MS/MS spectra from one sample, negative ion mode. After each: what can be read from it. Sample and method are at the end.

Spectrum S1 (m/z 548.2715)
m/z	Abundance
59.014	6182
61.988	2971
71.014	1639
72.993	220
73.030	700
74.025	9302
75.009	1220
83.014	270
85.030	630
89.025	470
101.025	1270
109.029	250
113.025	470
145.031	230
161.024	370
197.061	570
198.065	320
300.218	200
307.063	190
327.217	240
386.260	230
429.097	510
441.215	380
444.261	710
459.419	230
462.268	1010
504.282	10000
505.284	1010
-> Ion formula C25H42NO12-; adduct and structure open. (p = 0.97). Energy setting: 27.5.
Assigned peaks: m/z 504.282 C24H42NO10-; m/z 444.261 C22H38NO8-; m/z 197.061 C13H9O2-; m/z 113.025 C5H5O3-; m/z 101.025 C4H5O3-; m/z 89.025 C3H5O3-; m/z 85.030 C4H5O2-; m/z 75.009 C2H3O3-; m/z 74.025 C2H4NO2-; m/z 73.030 C3H5O2-; m/z 71.014 C3H3O2-; m/z 59.014 C2H3O2-

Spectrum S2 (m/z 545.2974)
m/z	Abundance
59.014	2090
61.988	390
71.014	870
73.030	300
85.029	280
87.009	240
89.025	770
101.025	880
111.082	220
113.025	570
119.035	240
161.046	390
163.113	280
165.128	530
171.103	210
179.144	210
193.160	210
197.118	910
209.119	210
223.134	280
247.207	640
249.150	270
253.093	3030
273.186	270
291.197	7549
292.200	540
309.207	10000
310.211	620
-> Ion formula C27H45O11-; adduct and structure open. (p = 0.96). Energy setting: 27.5.
Assigned peaks: m/z 309.207 C18H29O4-; m/z 291.197 C18H27O3-; m/z 253.093 C9H17O8-; m/z 247.207 C17H27O-; m/z 197.118 C11H17O3-; m/z 165.128 C11H17O-; m/z 113.025 C5H5O3-; m/z 101.025 C4H5O3-; m/z 89.025 C3H5O3-; m/z 71.014 C3H3O2-; m/z 59.014 C2H3O2-

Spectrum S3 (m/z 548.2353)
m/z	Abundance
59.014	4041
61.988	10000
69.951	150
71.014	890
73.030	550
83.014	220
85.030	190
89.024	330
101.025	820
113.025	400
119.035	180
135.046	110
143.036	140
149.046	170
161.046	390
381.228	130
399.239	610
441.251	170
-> Tentative composition C24H38NO13-. (p = 0.57). Energy setting: 27.5.
Assigned peaks: m/z 113.025 C5H5O3-; m/z 101.025 C4H5O3-; m/z 73.030 C3H5O2-; m/z 71.014 C3H3O2-; m/z 59.014 C2H3O2-

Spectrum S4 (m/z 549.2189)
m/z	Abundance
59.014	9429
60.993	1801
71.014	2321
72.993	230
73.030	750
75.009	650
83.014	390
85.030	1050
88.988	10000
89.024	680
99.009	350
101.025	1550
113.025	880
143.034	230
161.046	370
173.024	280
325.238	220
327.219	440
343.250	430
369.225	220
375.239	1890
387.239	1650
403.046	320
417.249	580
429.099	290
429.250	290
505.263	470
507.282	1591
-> Formula C23H36O12 ([M+HCOO]-), rings plus double bonds: 6. No structure assigned. Energy setting: 27.5.
Assigned peaks: m/z 327.219 C18H31O5-; m/z 113.025 C5H5O3-; m/z 101.025 C4H5O3-; m/z 89.024 C3H5O3-; m/z 88.988 C2HO4-; m/z 85.030 C4H5O2-; m/z 75.009 C2H3O3-; m/z 73.030 C3H5O2-; m/z 71.014 C3H3O2-; m/z 60.993 CHO3-; m/z 59.014 C2H3O2-

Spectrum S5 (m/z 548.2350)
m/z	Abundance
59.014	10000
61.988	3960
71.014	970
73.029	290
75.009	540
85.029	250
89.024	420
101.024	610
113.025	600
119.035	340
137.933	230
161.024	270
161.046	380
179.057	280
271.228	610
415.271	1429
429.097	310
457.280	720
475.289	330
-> Tentative composition C24H38NO13-. (p = 0.57). Energy setting: 27.5.
Assigned peaks: m/z 271.228 C16H31O3-; m/z 113.025 C5H5O3-; m/z 101.024 C4H5O3-; m/z 89.024 C3H5O3-; m/z 75.009 C2H3O3-; m/z 71.014 C3H3O2-; m/z 59.014 C2H3O2-

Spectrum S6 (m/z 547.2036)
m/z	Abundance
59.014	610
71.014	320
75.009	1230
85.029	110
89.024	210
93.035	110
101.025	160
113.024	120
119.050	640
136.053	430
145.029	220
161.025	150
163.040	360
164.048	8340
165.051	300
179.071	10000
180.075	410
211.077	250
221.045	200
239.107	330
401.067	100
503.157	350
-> Ion formula C24H35O14-; adduct and structure open. (p = 0.93). Energy setting: 27.5.
Chance of each structure for C22H32O12 [M+CH3COO]-: 0.25 C=CCc1cc(OC)c(O)c(OC2OC(COC3OC(C)C(O)C(O)C3O)C(O)C(O)C2O)c1; 0.09 CCC(=O)c1ccc(OC2OC(COC3OC(C)C(O)C(O)C3O)C(O)C(O)C2O)c(OC)c1; 0.66 other
Assigned peaks: m/z 179.071 C10H11O3-; m/z 164.048 C9H8O3-•; m/z 119.050 C8H7O-; m/z 75.009 C2H3O3-; m/z 59.014 C2H3O2-

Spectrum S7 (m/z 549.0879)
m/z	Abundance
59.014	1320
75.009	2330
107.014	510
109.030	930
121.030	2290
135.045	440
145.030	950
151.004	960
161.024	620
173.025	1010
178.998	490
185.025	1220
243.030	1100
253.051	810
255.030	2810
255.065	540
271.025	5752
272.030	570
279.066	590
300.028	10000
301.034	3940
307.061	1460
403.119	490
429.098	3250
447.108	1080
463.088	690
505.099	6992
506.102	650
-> C24H21O15-; most likely C24H22O15 as [M-H]-. No structure assigned. (p = 0.94). Energy setting: 27.5.
Chance of each structure for C24H22O15 [M-H]-: 0.30 Quercetin 3-O-malonylglucoside, O=C(O)CC(=O)OCC1OC(Oc2c(-c3ccc(O)c(O)c3)oc3cc(O)cc(O)c3c2=O)C(O)C(O)C1O; 0.08 O=C(O)CC(=O)OC1C(Oc2c(-c3ccc(O)c(O)c3)oc3cc(O)cc(O)c3c2=O)OC(CO)C(O)C1O; 0.06 O=C(O)CC(=O)OC1C(O)C(CO)OC(Oc2c(-c3ccc(O)c(O)c3)oc3cc(O)cc(O)c3c2=O)C1O; 0.56 other
Assigned peaks: m/z 505.099 C23H21O13-; m/z 300.028 C15H8O7-•; m/z 253.051 C15H9O4-; m/z 243.030 C13H7O5-; m/z 161.024 C9H5O3-; m/z 145.030 C9H5O2-; m/z 135.045 C8H7O2-; m/z 121.030 C7H5O2-; m/z 109.030 C6H5O2-; m/z 75.009 C2H3O3-; m/z 59.014 C2H3O2-

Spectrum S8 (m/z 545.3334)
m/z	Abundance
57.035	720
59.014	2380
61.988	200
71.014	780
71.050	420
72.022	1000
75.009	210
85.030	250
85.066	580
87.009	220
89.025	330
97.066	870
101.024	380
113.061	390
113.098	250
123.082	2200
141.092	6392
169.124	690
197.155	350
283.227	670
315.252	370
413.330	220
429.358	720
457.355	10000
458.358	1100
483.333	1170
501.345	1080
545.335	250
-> Tentative composition C28H49O10-. (p = 0.85). Energy setting: 27.5.
Assigned peaks: m/z 545.335 precursor; m/z 501.345 C27H49O8-; m/z 483.333 C27H47O7-; m/z 457.355 C26H49O6-; m/z 169.124 C10H17O2-; m/z 141.092 C8H13O2-; m/z 123.082 C8H11O-; m/z 97.066 C6H9O-; m/z 85.066 C5H9O-; m/z 71.050 C4H7O-; m/z 71.014 C3H3O2-; m/z 59.014 C2H3O2-; m/z 57.035 C3H5O-

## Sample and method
Source given for the study: Nephrolepis auriculata
Instrument: Q Exactive
Title: Reference metabolome of Nephrolepis auriculata, several tissues, redundant spectra removed
